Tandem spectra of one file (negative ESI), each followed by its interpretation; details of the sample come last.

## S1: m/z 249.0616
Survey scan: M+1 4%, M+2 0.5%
++++ [>50%]	161.0450 [C6H9O5- (C3H4O3 lost)]
+++ [15-50%]	87.0077 124.0066
++ [4-15%]	79.9562 249.0616 [C9H13O8- (precursor)]
+ [<4%]	143.0346 157.0137 231.0516
-> Ion formula C9H13O8-; adduct and structure open. Estimated probability 0.95. Retention 685 s.

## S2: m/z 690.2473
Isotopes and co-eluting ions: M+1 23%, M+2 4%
++++ [>50%]	113.0235 179.0558 [C6H11O6-] 364.1257 [C14H22NO10-]
+++ [15-50%]	59.0128 71.0128 85.0285 89.0234 161.0451 [C6H9O5-]
++ [4-15%]	57.0334 87.0078 95.0129 101.0234 119.0341 143.0343 [C6H7O4-] 154.0504 [C7H8NO3-] 177.0404 [C6H9O6-] 184.0610 [C8H10NO4-] 304.1054 [C12H18NO8-] 346.1165 [C14H20NO9-] 690.2467 [C26H44NO20- (precursor)]
+ [<4%]	55.0178 109.0287 131.0338 142.0500 149.0453 168.0659 186.0771 244.0830 256.0833
-> Likely formula C26H45NO20 ([M-H]-, ion C26H44NO20-). Estimated probability 0.93. Retention 825 s.

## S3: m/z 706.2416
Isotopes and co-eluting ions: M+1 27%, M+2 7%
++++ [>50%]	179.0559 [C6H11O6-]
+++ [15-50%]	59.0128 71.0128 89.0235 101.0236 113.0235 161.0451 [C6H9O5-] 382.1361 [C14H24NO11-] 544.1893 [C20H34NO16-] 706.2429 [C26H44NO21- (precursor)]
++ [4-15%]	73.0285 85.0285 87.0075 95.0124 97.0282 119.0344 [C4H7O4-] 142.0500 143.0349 [C6H7O4-] 221.0661 [C8H13O7-] 263.0772 [C10H15O8-] 281.0891 [C10H17O9-] 628.2068
+ [<4%]	83.0127 131.0335 149.0447 364.1268 424.1462 646.2236
-> Ion formula C26H44NO21-; adduct and structure open. Likely class: Organooxygen compounds. Estimated probability 1.00. Retention 850 s.

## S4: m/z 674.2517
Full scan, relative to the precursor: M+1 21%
++++ [>50%]	59.0128 154.0504 [C7H8NO3-] 348.1308 [C14H22NO9-]
+++ [15-50%]	71.0128 89.0234 163.0607 [C6H11O5-] 184.0613 [C8H10NO4-] 205.0717 [C8H13O6-] 288.1097 [C12H18NO7-] 325.1146 [C12H21O10-]
++ [4-15%]	85.0283 87.0078 101.0234 103.0391 109.0286 119.0341 126.0551 127.0393 [C6H7O3-] 142.0499 145.0499 [C6H9O4-] 168.0663 [C8H10NO3-] 186.0774 [C8H12NO4-] 247.0824 [C10H15O7-] 330.1206 [C14H20NO8-]
+ [<4%]	72.9918 73.0284 80.0495 84.0442 112.0393 161.0452 244.0825
-> Ion formula C26H44NO19-; adduct and structure open. Estimated probability 1.00. Retention 804 s.

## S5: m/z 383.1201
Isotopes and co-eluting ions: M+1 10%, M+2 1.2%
++++ [>50%]	191.0560 [C7H11O6-]
++ [4-15%]	85.0285
+ [<4%]	93.0337
-> Ion formula C14H23O12-; adduct and structure open. Estimated probability 1.00. Retention 609 s.

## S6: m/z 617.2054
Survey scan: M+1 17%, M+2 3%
++++ [>50%]	87.0078 308.0994 [C11H18NO9-]
+++ [15-50%]	170.0455 [C7H8NO4-]
++ [4-15%]	617.2045 [C22H37N2O18- (precursor)]
+ [<4%]	98.0601 119.0340
-> Ion formula C22H37N2O18-; adduct and structure open. Estimated probability 0.99. Retention 626 s.

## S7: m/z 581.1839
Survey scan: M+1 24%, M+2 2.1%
++++ [>50%]	290.0887 [C11H16NO8-]
+++ [15-50%]	87.0078
++ [4-15%]	581.1846 [C22H33N2O16- (precursor)]
+ [<4%]	58.0287 71.0125 107.8817
-> Ion formula C22H33N2O16-; adduct and structure open. This ion alone may not settle the call. Estimated probability 0.98. Retention 622 s.

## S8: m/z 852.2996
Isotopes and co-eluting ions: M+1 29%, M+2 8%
++++ [>50%]	59.0128 179.0557 [C6H11O6-] 364.1257 [C14H22NO10-]
+++ [15-50%]	71.0128 89.0234 101.0234 113.0235 161.0450 [C6H9O5-] 690.2480 [C26H44NO20-]
++ [4-15%]	73.0284 83.0128 85.0285 87.0077 95.0129 97.0285 109.0287 119.0341 131.0341 143.0343 [C6H7O4-] 154.0503 [C7H8NO3-] 166.0503 [C8H8NO3-] 168.0661 [C8H10NO3-] 177.0402 [C6H9O6-] 184.0611 [C8H10NO4-] 221.0663 [C8H13O7-] 304.1019 528.1954 [C20H34NO15-] 570.2043 [C22H36NO16-] 600.2153 [C23H38NO17-] 630.2272 [C24H40NO18-] 732.2570 [C28H46NO21-] 774.2695 [C30H48NO22- (C2H6O3 lost)] 852.2999 [C32H54NO25- (precursor)]
+ [<4%]	125.0236 346.1128 792.2786
-> Ion formula C32H54NO25-; adduct and structure open. Estimated probability 0.93. Retention 908 s.

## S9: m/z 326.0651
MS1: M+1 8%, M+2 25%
++++ [>50%]	290.0889 [C11H16NO8- (HCl lost)]
+++ [15-50%]	87.0078
++ [4-15%]	71.0128 142.0504 [C6H8NO3-]
+ [<4%]	58.0288 59.0128 83.0129 96.0445 126.0553 138.0554 150.0556 168.0663
-> Likely formula C11H17NO8 ([M+Cl]-, ion C11H17ClNO8-). Estimated probability 0.92. Retention 620 s.
Structure candidates for C11H17NO8 [M+Cl]-, most likely first: 5-N-Acetyl-2-deoxy-2,3-didehydro-neuraminic acid, CC(=O)NC1C(O)C=C(C(=O)O)OC1C(O)C(O)CO: 0.47 | N-acetyl-2,7-anhydro-alpha-neuraminic acid, CC(=O)NC1C(O)CC2(C(=O)O)OC(C(O)CO)C1O2: 0.13 | CC(=O)NC1C2CC(O)(C(=O)O)OC1C(O)C(CO)O2: 0.07 | CC(=O)NC1C(O)CC2(O)OC1C(C(O)CO)OC2=O: 0.04 | not listed: 0.29

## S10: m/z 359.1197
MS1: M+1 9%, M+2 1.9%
++++ [>50%]	179.0558 [C6H11O6-]
++ [4-15%]	87.0078 161.0450 [C6H9O5-] 359.1213 [C12H23O12- (precursor)]
+ [<4%]	71.0128
-> Ion formula C12H23O12-; adduct and structure open. Estimated probability 0.99. Retention 808 s.

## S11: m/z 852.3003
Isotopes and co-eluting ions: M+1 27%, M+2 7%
++++ [>50%]	179.0557 [C6H11O6-] 364.1257 [C14H22NO10-]
+++ [15-50%]	59.0128 71.0128 73.0285 85.0285 89.0234 101.0234 113.0235 161.0450 [C6H9O5-] 690.2484 [C26H44NO20-]
++ [4-15%]	83.0129 87.0077 95.0128 97.0285 119.0340 131.0341 143.0343 [C6H7O4-] 154.0504 [C7H8NO3-] 177.0401 [C6H9O6-] 184.0612 [C8H10NO4-] 221.0671 [C8H13O7-] 528.1943 [C20H34NO15-] 774.2702 [C30H48NO22- (C2H6O3 lost)] 792.2831 [C30H50NO23- (C2H4O2 lost)] 852.2997 [C32H54NO25- (precursor)]
+ [<4%]	69.0335 109.0288 125.0235 126.0552 142.0504 166.0506 168.0657 304.1046 346.1142 600.2164
-> Ion formula C32H54NO25-; adduct and structure open. Estimated probability 0.93. Retention 874 s.

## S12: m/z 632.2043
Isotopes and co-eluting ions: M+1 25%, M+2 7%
++++ [>50%]	632.2061 [C23H38NO19- (precursor)]
+++ [15-50%]	87.0078 290.0887 [C11H16NO8-]
++ [4-15%]	572.1846 [C21H34NO17- (C2H4O2 lost)]
+ [<4%]	55.0176 58.0287 59.0128 71.0129 83.0129 85.0283 96.0447 98.0600 100.0393 101.0234 119.0341 126.0554 [C6H8NO2-] 138.0553 142.0509 [C6H8NO3-] 168.0662 [C8H10NO3-] 170.0452 [C7H8NO4-] 306.1204 [C12H20NO8-] 470.1509 [C17H28NO14-] 512.1621 554.1738 [C21H32NO16- (C2H6O3 lost)]
-> Ion formula C23H38NO19-; adduct and structure open. Estimated probability 1.00. Retention 722 s.

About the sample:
Sample origin: Homo sapiens
Instrument: Thermo Q Exactive HF hybrid Orbitrap
Time: infancy
Clinical group: peanut allergic
Material: feces
This injection: chromatography: HILIC; SeQuant ZIC-pHILIC (150 x 2.1 mm,5um); allergic infant: Allergic infant
Data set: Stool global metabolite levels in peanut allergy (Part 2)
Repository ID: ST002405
